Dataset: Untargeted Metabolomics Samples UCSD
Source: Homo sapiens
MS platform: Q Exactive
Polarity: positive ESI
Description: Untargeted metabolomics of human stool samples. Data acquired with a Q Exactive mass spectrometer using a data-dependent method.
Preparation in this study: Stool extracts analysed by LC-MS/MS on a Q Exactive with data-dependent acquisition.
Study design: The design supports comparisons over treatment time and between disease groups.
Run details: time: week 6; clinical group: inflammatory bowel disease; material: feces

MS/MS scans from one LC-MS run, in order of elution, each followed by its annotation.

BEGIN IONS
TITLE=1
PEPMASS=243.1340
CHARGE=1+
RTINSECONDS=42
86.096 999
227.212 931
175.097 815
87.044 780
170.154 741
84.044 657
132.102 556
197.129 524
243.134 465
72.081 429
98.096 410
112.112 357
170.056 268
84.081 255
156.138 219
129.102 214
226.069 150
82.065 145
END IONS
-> Ion formula C11H19N2O4+; adduct and structure open.
Peak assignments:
72.081 C4H10N+
82.065 C5H8N+
84.044 C4H6NO+
84.081 C5H10N+
86.096 C5H12N+
87.044 C4H7O2+
98.096 C6H12N+
112.112 C7H14N+
129.102 C6H13N2O+
132.102 C6H14NO2+
156.138 C9H18NO+
175.097 C8H15O4+
197.129 C10H17N2O2+
243.134 precursor

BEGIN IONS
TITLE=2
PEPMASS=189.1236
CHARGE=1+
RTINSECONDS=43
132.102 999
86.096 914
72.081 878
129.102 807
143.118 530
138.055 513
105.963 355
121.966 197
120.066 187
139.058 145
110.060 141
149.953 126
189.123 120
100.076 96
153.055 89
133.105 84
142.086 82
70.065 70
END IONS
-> Likely formula C8H16N2O3 ([M+H]+, ion C8H17N2O3+). Class: Carboxylic acids and derivatives.
Peak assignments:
70.065 C4H8N+
72.081 C4H10N+
86.096 C5H12N+
100.076 C5H10NO+
110.060 C6H8NO+
120.066 C4H10NO3+
129.102 C6H13N2O+
132.102 C6H14NO2+
142.086 C7H12NO2+
143.118 C7H15N2O+
189.123 precursor

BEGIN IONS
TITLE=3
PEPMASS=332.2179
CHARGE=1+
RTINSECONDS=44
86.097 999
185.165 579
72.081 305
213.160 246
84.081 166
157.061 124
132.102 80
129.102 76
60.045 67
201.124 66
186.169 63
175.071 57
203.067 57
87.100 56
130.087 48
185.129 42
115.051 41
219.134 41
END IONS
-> Likely formula C15H29N3O5 ([M+H]+, ion C15H30N3O5+).
Candidates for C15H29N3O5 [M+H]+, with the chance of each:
0.09 Leu-Val-Thr, CC(C)CC(N)C(=O)NC(C(=O)NC(C(=O)O)C(C)O)C(C)C
0.03 Ile-Val-Thr, CCC(C)C(N)C(=O)NC(C(=O)NC(C(=O)O)C(C)O)C(C)C
0.88 something else
Peak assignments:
60.045 C2H6NO+
72.081 C4H10N+
84.081 C5H10N+
86.097 C5H12N+
115.051 C4H7N2O2+
129.102 C6H13N2O+
130.087 C6H12NO2+
132.102 C6H14NO2+
157.061 C6H9N2O3+
175.071 C6H11N2O4+
185.129 C9H17N2O2+
185.165 C10H21N2O+
201.124 C9H17N2O3+
203.067 C7H11N2O5+
213.160 C11H21N2O2+
219.134 C9H19N2O4+

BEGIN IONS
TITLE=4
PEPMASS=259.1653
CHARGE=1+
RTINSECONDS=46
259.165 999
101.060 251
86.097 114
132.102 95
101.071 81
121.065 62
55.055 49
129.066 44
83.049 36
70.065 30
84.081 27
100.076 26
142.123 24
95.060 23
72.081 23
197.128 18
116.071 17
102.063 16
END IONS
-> Ion formula C12H23N2O4+; adduct and structure open. Class: Carboxylic acids and derivatives.
Peak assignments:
55.055 C4H7+
70.065 C4H8N+
72.081 C4H10N+
83.049 C5H7O+
84.081 C5H10N+
86.097 C5H12N+
95.060 C5H7N2+
100.076 C5H10NO+
101.060 C5H9O2+
101.071 C4H9N2O+
116.071 C5H10NO2+
121.065 C8H9O+
129.066 C5H9N2O2+
132.102 C6H14NO2+
142.123 C8H16NO+
197.128 C10H17N2O2+
259.165 precursor

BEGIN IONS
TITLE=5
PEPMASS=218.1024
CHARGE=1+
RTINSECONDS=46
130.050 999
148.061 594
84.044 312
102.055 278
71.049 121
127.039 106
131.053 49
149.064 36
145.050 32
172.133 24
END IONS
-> Likely formula C9H15NO5 ([M+H]+, ion C9H16NO5+). Class: Carboxylic acids and derivatives.
Candidates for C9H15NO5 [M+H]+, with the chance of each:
0.43 2-(butanoylamino)pentanedioic acid, CCCC(=O)NC(CCC(=O)O)C(=O)O
0.57 something else
Peak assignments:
71.049 C4H7O+
84.044 C4H6NO+
102.055 C4H8NO2+
127.039 C6H7O3+
130.050 C5H8NO3+
148.061 C5H10NO4+

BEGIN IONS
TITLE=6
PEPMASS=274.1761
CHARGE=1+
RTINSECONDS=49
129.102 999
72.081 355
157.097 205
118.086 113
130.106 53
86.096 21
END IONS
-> Likely formula C12H23N3O4 ([M+H]+, ion C12H24N3O4+).
Candidates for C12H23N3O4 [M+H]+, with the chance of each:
0.45 Gly-Val-Val, CC(C)C(NC(=O)C(NC(=O)CN)C(C)C)C(=O)O
0.05 Val-Gly-Val, CC(C)C(N)C(=O)NCC(=O)NC(C(=O)O)C(C)C
0.50 something else
Peak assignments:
72.081 C4H10N+
118.086 C5H12NO2+
129.102 C6H13N2O+
157.097 C7H13N2O2+

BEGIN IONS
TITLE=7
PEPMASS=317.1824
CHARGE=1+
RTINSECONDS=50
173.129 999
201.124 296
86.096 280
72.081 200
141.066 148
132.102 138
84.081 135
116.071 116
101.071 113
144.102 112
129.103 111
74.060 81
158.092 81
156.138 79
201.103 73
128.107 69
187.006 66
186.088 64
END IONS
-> Likely formula C13H24N4O5 ([M+H]+, ion C13H25N4O5+).
Candidates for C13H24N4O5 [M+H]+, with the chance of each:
0.05 Gln-Gly-Leu, CC(C)CC(NC(=O)CNC(=O)C(N)CCC(N)=O)C(=O)O
0.05 Gln-Gly-Ile, CCC(C)C(NC(=O)CNC(=O)C(N)CCC(N)=O)C(=O)O
0.90 something else
Peak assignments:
72.081 C4H10N+
74.060 C3H8NO+
84.081 C5H10N+
86.096 C5H12N+
101.071 C4H9N2O+
116.071 C5H10NO2+
128.107 C7H14NO+
129.103 C6H13N2O+
132.102 C6H14NO2+
141.066 C6H9N2O2+
144.102 C7H14NO2+
156.138 C9H18NO+
158.092 C6H12N3O2+
173.129 C8H17N2O2+
186.088 C7H12N3O3+
201.103 C12H13N2O+
201.124 C9H17N2O3+

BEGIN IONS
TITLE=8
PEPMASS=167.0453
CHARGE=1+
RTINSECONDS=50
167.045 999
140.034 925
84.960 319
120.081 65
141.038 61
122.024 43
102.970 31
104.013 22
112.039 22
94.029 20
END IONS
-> Likely formula C7H6N2O3 ([M+H]+, ion C7H7N2O3+). Class: Pyridines and derivatives.
Candidates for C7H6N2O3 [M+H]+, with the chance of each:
0.12 6-carbamoylpyridine-2-carboxylic acid, NC(=O)c1cccc(C(=O)O)n1
0.08 2-carbamoylpyridine-4-carboxylic acid, NC(=O)c1cc(C(=O)O)ccn1
0.80 something else
Peak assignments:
122.024 C6H4NO2+
140.034 C6H6NO3+
167.045 precursor

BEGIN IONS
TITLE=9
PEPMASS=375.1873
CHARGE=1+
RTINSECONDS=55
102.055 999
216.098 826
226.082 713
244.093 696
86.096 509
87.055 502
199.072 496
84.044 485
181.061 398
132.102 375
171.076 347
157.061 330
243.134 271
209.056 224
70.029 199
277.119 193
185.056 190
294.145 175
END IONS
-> Likely formula C15H26N4O7 ([M+H]+, ion C15H27N4O7+).
Candidates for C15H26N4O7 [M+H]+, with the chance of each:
0.07 Asn-Glu-Ile, CCC(C)C(NC(=O)C(CCC(=O)O)NC(=O)C(N)CC(N)=O)C(=O)O
0.06 Asn-Glu-Leu, CC(C)CC(NC(=O)C(CCC(=O)O)NC(=O)C(N)CC(N)=O)C(=O)O
0.87 something else
Peak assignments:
70.029 C3H4NO+
84.044 C4H6NO+
86.096 C5H12N+
87.055 C3H7N2O+
102.055 C4H8NO2+
132.102 C6H14NO2+
157.061 C6H9N2O3+
171.076 C7H11N2O3+
181.061 C8H9N2O3+
185.056 C7H9N2O4+
199.072 C8H11N2O4+
216.098 C8H14N3O4+
226.082 C9H12N3O4+
243.134 C11H19N2O4+
244.093 C9H14N3O5+
277.119 C14H17N2O4+
294.145 C14H20N3O4+

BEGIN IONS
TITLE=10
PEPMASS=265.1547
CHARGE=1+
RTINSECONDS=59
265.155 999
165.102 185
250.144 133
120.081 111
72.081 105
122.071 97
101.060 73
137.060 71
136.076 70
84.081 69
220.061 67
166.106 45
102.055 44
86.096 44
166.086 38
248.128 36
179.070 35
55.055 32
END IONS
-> Ion formula C14H21N2O3+; adduct and structure open.
Peak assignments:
55.055 C4H7+
72.081 C4H10N+
84.081 C5H10N+
86.096 C5H12N+
101.060 C5H9O2+
102.055 C4H8NO2+
120.081 C8H10N+
136.076 C8H10NO+
137.060 C8H9O2+
165.102 C9H13N2O+
166.086 C9H12NO2+
179.070 C10H11O3+
248.128 C14H18NO3+
265.155 precursor

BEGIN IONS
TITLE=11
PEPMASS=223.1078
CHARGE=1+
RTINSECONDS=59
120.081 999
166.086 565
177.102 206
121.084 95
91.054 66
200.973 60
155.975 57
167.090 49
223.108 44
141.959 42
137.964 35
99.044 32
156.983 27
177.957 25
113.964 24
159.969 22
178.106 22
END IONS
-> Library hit: Glycyl-L-phenylalanine; C11H14N2O3; [M+H]+; NCC(=O)NC(Cc1ccccc1)C(=O)O. Stereochemistry is not determined. Compound class: Carboxylic acids and derivatives.
Peak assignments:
120.081 C8H10N+ phenylalanine immonium
166.086 C9H12NO2+ (piece *NC(Cc1ccccc1)C(=O)O)
177.102 C10H13N2O+
223.108 precursor

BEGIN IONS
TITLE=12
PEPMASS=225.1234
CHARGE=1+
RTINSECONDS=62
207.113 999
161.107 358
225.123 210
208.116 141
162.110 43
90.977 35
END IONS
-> Likely formula C11H16N2O3 ([M+H]+, ion C11H17N2O3+).
Peak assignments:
161.107 C10H13N2+
207.113 C11H15N2O2+
225.123 precursor

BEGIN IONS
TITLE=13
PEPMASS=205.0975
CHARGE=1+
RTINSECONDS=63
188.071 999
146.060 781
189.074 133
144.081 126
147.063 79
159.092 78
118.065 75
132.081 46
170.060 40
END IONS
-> Level 2: Tryptophan | C11H12N2O2 | [M+H]+ | NC(Cc1c[nH]c2ccccc12)C(=O)O The isomer O=C(O)CNCc1c[nH]c2ccccc12 fits about as well. Belongs to Organoheterocyclic compounds > Indoles and derivatives.
Peak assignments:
118.065 C8H8N+
132.081 C9H10N+
144.081 C10H10N+
146.060 C9H8NO+
159.092 C10H11N2+
170.060 C11H8NO+
188.071 C11H10NO2+

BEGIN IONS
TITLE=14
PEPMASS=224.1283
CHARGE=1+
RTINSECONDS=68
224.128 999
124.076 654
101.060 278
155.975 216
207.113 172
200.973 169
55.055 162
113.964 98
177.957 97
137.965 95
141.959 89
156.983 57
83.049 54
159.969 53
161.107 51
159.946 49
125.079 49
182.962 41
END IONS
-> Ion formula C12H18NO3+; adduct and structure open. Class: Pyridines and derivatives.
Peak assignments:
55.055 C4H7+
83.049 C5H7O+
101.060 C5H9O2+
124.076 C7H10NO+
224.128 precursor

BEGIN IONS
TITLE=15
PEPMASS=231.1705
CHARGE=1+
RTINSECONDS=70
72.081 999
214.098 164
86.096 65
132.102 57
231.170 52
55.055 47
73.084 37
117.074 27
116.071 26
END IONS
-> Likely formula C11H22N2O3 ([M+H]+, ion C11H23N2O3+). Class: Carboxylic acids and derivatives.
Candidates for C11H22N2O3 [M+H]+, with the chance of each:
0.08 Valylleucine, CC(C)CC(NC(=O)C(N)C(C)C)C(=O)O
0.05 ValylIsoleucine, CCC(C)C(NC(=O)C(N)C(C)C)C(=O)O
0.87 something else
Peak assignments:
55.055 C4H7+
72.081 C4H10N+
86.096 C5H12N+
132.102 C6H14NO2+
231.170 precursor

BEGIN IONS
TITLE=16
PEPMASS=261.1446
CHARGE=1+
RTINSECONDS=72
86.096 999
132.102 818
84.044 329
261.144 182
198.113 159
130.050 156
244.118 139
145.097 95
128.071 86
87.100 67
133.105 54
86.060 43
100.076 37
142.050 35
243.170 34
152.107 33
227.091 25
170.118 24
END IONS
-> [M+H]+ of gamma-Glutamylleucine (C11H20N2O5); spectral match. CC(C)CC(NC(=O)CCC(N)C(=O)O)C(=O)O Isomers are not excluded. (Organic acids and derivatives / Carboxylic acids and derivatives).
Peak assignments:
84.044 C4H6NO+
86.060 C4H8NO+
86.096 C5H12N+
130.050 C5H8NO3+
132.102 C6H14NO2+
142.050 C6H8NO3+
152.107 C9H14NO+
170.118 C9H16NO2+
198.113 C10H16NO3+
244.118 C11H18NO5+
261.144 precursor

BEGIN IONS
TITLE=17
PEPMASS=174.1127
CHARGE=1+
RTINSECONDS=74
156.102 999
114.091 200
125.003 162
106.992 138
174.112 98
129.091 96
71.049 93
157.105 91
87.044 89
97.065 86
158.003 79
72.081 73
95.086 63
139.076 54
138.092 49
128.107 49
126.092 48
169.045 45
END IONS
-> Likely formula C8H15NO3 ([M+H]+, ion C8H16NO3+).
Peak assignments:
71.049 C4H7O+
72.081 C4H10N+
87.044 C4H7O2+
95.086 C7H11+
97.065 C6H9O+
114.091 C6H12NO+
126.092 C7H12NO+
128.107 C7H14NO+
129.091 C7H13O2+
138.092 C8H12NO+
139.076 C8H11O2+
156.102 C8H14NO2+
174.112 precursor

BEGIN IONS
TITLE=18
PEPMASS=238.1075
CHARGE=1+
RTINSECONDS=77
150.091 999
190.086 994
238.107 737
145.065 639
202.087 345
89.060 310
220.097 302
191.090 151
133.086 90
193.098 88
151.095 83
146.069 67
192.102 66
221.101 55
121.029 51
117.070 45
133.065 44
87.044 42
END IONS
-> Ion formula C12H16NO4+; adduct and structure open.
Peak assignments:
87.044 C4H7O2+
89.060 C4H9O2+
117.070 C9H9+
121.029 C7H5O2+
133.065 C9H9O+
133.086 C6H13O3+
145.065 C10H9O+
150.091 C9H12NO+
190.086 C11H12NO2+
192.102 C11H14NO2+
202.087 C12H12NO2+
220.097 C12H14NO3+
238.107 precursor

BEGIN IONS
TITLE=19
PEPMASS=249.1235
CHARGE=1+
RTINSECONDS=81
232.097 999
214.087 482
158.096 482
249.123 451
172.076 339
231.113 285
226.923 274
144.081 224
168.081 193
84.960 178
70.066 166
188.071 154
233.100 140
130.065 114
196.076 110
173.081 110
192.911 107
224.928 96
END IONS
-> Likely formula C13H16N2O3 ([M+H]+, ion C13H17N2O3+).
Candidates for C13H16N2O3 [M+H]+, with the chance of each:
0.19 2-amino-3-[2-(2-hydroxyethyl)-1H-indol-3-yl]propanoic acid, NC(Cc1c(CCO)[nH]c2ccccc12)C(=O)O
0.03 NC(CC12OCCC1Nc1ccccc12)C(=O)O
0.03 NC(CC12CCOC1Nc1ccccc12)C(=O)O
0.75 something else
Peak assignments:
70.066 C4H8N+
130.065 C9H8N+
144.081 C10H10N+
158.096 C11H12N+
168.081 C12H10N+
172.076 C11H10NO+
188.071 C11H10NO2+
196.076 C13H10NO+
214.087 C13H12NO2+
231.113 C13H15N2O2+
232.097 C13H14NO3+
249.123 precursor

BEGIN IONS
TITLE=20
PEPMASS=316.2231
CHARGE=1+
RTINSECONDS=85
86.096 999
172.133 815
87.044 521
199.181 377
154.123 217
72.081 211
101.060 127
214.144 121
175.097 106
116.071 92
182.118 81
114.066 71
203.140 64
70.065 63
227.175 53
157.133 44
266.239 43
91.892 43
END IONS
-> Likely formula C15H29N3O4 ([M+H]+, ion C15H30N3O4+).
Candidates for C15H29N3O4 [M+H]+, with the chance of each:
0.06 Leu-Leu-Ala, CC(C)CC(N)C(=O)NC(CC(C)C)C(=O)NC(C)C(=O)O
0.04 Leu-Ala-Ile, CCC(C)C(NC(=O)C(C)NC(=O)C(N)CC(C)C)C(=O)O
0.90 something else
Peak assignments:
70.065 C4H8N+
72.081 C4H10N+
86.096 C5H12N+
87.044 C4H7O2+
101.060 C5H9O2+
114.066 C4H8N3O+
116.071 C5H10NO2+
154.123 C9H16NO+
157.133 C8H17N2O+
172.133 C9H18NO2+
175.097 C8H15O4+
182.118 C10H16NO2+
199.181 C11H23N2O+
203.140 C9H19N2O3+
214.144 C11H20NO3+
227.175 C12H23N2O2+
